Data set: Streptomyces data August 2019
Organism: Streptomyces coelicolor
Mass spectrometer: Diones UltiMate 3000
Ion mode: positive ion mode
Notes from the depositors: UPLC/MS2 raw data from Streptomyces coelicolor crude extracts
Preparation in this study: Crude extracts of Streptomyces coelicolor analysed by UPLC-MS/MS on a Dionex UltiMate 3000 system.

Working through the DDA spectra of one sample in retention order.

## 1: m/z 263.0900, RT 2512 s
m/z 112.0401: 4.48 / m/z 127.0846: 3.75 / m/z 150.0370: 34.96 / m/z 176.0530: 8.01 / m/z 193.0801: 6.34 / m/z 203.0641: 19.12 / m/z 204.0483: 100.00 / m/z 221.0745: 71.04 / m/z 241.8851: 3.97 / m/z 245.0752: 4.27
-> No annotation.

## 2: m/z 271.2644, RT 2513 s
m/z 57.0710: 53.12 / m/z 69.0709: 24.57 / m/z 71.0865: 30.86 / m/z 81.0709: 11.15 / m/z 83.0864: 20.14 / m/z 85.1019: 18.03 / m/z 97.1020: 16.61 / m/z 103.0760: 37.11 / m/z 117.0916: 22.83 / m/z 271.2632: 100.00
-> Ion C17H35O2+, likely [M+H]+ of C17H34O2; structure open. Likely class: Fatty Acyls.
Chance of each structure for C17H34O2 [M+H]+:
- 0.38 Methyl hexadecanoate, CCCCCCCCCCCCCCCC(=O)OC
- 0.62 other
Peak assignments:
- 57.0710: C4H9+
- 69.0709: C5H9+
- 71.0865: C5H11+
- 81.0709: C6H9+
- 83.0864: C6H11+
- 85.1019: C6H13+
- 97.1020: C7H13+
- 103.0760: C5H11O2+
- 117.0916: C6H13O2+
- 271.2632: precursor

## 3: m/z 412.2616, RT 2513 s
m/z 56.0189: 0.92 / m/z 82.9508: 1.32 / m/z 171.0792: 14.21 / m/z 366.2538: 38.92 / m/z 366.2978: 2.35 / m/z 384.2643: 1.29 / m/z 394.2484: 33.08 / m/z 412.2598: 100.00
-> Ion C24H34N3O3+; neutral C24H33N3O3, RDBE 10; structure open.
Peak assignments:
- 171.0792: C10H9N3+•
- 366.2538: C23H32N3O+ (CH2O2 lost)
- 394.2484: C24H32N3O2+ (H2O lost)
- 412.2598: precursor

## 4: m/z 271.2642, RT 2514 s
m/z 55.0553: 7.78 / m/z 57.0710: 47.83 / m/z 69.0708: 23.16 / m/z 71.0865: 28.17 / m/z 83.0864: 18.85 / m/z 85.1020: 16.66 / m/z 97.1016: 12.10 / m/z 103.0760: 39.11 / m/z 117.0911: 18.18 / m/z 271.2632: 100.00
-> Ion C17H35O2+, likely [M+H]+ of C17H34O2; structure open. Likely class: Fatty Acyls.
Chance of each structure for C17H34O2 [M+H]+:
- 0.38 Methyl hexadecanoate, CCCCCCCCCCCCCCCC(=O)OC
- 0.62 other
Peak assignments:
- 55.0553: C4H7+
- 57.0710: C4H9+
- 69.0708: C5H9+
- 71.0865: C5H11+
- 83.0864: C6H11+
- 85.1020: C6H13+
- 97.1016: C7H13+
- 103.0760: C5H11O2+
- 117.0911: C6H13O2+
- 271.2632: precursor

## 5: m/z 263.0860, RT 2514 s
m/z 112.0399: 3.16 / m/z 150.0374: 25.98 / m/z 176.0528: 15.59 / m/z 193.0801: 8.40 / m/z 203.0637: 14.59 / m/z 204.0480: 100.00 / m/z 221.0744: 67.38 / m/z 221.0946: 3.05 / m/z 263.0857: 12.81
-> Best ion formula, uncertain: C13H15N2O2S+.
Peak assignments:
- 150.0374: C8H8NS+
- 176.0528: C10H10NS+ (C3H5NO2 lost)
- 193.0801: C10H13N2S+ (C3H2O2 lost)
- 203.0637: C11H11N2S+ (C2H4O2 lost)
- 204.0480: C11H10NOS+ (C2H5NO lost)
- 221.0744: C11H13N2OS+ (C2H2O lost)
- 263.0857: precursor
